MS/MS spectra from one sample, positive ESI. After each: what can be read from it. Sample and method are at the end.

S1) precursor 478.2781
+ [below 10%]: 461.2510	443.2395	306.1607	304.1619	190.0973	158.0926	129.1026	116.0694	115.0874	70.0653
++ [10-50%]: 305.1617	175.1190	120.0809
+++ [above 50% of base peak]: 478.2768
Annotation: C22H36N7O5+; most likely C22H35N7O5 as [M+H]+. No structure assigned. Class: Polypeptides.
Ranked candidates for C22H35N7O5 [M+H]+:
CC(C)C(NC(=O)CN)C(=O)NC(Cc1ccccc1)C(=O)NC(CCCN=C(N)N)C(=O)O, p=0.18
none of these, p=0.82

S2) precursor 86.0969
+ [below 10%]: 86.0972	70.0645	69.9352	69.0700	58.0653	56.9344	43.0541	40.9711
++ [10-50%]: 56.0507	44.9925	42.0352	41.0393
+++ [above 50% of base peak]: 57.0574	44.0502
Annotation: C5H12N+; most likely C5H11N as [M+H]+. No structure assigned.

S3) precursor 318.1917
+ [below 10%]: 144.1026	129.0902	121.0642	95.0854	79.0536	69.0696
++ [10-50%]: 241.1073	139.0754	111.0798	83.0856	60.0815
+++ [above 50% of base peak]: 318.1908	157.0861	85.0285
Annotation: [M+H]+ of CAR 8:1;O2, C15H27NO6 (rule-based lipid annotation).

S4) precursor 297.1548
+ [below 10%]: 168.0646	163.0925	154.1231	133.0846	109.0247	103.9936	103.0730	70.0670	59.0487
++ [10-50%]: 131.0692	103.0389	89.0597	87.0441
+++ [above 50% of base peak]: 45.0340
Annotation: C12H25O8+; most likely C12H24O8 as [M+H]+. No structure assigned.

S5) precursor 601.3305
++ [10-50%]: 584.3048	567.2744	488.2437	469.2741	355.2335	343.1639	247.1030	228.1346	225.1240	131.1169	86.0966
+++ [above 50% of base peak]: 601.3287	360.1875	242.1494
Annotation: C25H45N8O9+; most likely C25H44N8O9 as [M+H]+. No structure assigned. Class: Polypeptides.

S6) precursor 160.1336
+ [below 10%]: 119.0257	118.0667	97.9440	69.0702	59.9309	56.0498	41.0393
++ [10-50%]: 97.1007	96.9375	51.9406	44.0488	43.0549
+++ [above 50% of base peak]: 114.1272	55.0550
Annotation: Ion formula C8H18NO2+; adduct and structure open. Class: Carboxylic acids and derivatives.

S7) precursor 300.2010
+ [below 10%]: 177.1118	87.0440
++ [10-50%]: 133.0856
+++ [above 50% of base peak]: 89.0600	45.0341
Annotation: C12H26O7, seen as [M+NH4]+; assigned to Hexaethylene glycol, OCCOCCOCCOCCOCCOCCO.
Ranked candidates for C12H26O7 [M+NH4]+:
Hexaethylene glycol, OCCOCCOCCOCCOCCOCCO, p=0.91
none of these, p=0.09

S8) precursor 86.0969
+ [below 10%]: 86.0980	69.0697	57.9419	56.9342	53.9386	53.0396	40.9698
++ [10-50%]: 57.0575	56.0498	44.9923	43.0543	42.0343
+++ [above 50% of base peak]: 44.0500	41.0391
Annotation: C5H12N+; most likely C5H11N as [M+H]+. No structure assigned.

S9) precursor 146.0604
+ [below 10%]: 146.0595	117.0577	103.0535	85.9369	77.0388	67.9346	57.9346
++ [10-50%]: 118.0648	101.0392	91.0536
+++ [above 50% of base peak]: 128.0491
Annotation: Ion formula C9H8NO+; adduct and structure open.

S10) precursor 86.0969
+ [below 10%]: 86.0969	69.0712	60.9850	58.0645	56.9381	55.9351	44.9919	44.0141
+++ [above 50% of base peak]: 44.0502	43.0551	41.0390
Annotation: Ion formula C5H12N+; adduct and structure open. May be an in-source fragment.

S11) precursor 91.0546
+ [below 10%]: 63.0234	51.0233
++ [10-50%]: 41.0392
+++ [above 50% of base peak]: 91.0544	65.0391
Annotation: Ion formula C7H7+; adduct and structure open.

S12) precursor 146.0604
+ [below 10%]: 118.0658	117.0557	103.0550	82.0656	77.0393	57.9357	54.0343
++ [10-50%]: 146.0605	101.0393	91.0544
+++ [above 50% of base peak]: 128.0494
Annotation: Ion formula C9H8NO+; adduct and structure open. Class: Isoquinolines and derivatives.

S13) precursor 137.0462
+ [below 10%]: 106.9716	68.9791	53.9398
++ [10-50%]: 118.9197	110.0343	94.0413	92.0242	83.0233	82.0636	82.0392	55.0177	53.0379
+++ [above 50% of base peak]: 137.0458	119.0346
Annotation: C5H5N4O+; most likely C5H4N4O as [M+H]+. No structure assigned.
Ranked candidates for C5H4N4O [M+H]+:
Hypoxanthine, Oc1ncnc2nc[nH]c12, p=0.11
Allopurinol, Oc1ncnc2n[nH]cc12, p=0.07
3-hydroxyimidazo[4,5-b]pyrazine, On1cnc2nccnc21, p=0.03
none of these, p=0.79

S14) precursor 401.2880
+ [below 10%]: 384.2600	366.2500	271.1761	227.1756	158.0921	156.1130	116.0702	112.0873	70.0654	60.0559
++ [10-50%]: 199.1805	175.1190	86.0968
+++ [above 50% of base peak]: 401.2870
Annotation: [M+H]+ of C18H36N6O4: isoleucylleucylarginine, CCC(C)C(N)C(=O)NC(CC(C)C)C(=O)NC(CCCN=C(N)N)C(=O)O, or an isomer much like it. Class: Polypeptides.
Ranked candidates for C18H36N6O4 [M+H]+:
leucylleucylarginine, CC(C)CC(N)C(=O)NC(CC(C)C)C(=O)NC(CCCN=C(N)N)C(=O)O, p=0.30
isoleucylleucylarginine, CCC(C)C(N)C(=O)NC(CC(C)C)C(=O)NC(CCCN=C(N)N)C(=O)O, p=0.04
leucylisoleucylarginine, CCC(C)C(NC(=O)C(N)CC(C)C)C(=O)NC(CCCN=C(N)N)C(=O)O, p=0.03
none of these, p=0.63

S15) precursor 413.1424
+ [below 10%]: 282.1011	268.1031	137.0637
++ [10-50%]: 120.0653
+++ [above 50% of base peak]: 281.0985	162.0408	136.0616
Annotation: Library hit: N6-Threonylcarbamoyladenosine; C15H20N6O8; [M+H]+; CC(O)C(NC(=O)Nc1ncnc2c1ncn2C1OC(CO)C(O)C1O)C(=O)O. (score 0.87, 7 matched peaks).

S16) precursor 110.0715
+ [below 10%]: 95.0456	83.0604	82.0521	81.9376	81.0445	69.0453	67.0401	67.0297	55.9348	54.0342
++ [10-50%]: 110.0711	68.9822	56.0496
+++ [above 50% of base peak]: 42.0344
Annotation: C5H8N3+; most likely C5H7N3 as [M+H]+. No structure assigned.

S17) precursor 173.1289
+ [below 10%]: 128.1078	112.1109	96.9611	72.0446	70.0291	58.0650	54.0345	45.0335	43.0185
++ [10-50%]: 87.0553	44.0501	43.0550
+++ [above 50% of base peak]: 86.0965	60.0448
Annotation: Ion formula C8H17N2O2+; adduct and structure open.

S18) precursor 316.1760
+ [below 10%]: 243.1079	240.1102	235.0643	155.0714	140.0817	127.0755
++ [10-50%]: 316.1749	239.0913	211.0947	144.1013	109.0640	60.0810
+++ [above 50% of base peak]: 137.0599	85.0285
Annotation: Fragments are those of a acylcarnitine. Mass fits CAR 8:2;O2, C15H25NO6, as [M+H]+. Only the carbons, unsaturation and extra oxygens of the chain are known.

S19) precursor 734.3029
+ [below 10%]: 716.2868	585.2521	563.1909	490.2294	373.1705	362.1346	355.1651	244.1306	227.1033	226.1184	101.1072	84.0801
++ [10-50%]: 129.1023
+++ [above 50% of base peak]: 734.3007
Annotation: C29H48N7O13S+; most likely C29H47N7O13S as [M+H]+. No structure assigned.

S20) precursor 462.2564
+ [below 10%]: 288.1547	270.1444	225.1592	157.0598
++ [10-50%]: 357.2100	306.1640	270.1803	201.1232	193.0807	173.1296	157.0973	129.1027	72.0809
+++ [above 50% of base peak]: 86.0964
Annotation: C19H36N5O8+; most likely C19H35N5O8 as [M+H]+. No structure assigned.

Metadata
Organism: Homo sapiens
Instrument: 6545 Q-TOF LC/MS
Study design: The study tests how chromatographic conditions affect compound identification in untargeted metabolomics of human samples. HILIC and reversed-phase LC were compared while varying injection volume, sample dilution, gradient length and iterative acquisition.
Dose: 40 uL injection
Dataset: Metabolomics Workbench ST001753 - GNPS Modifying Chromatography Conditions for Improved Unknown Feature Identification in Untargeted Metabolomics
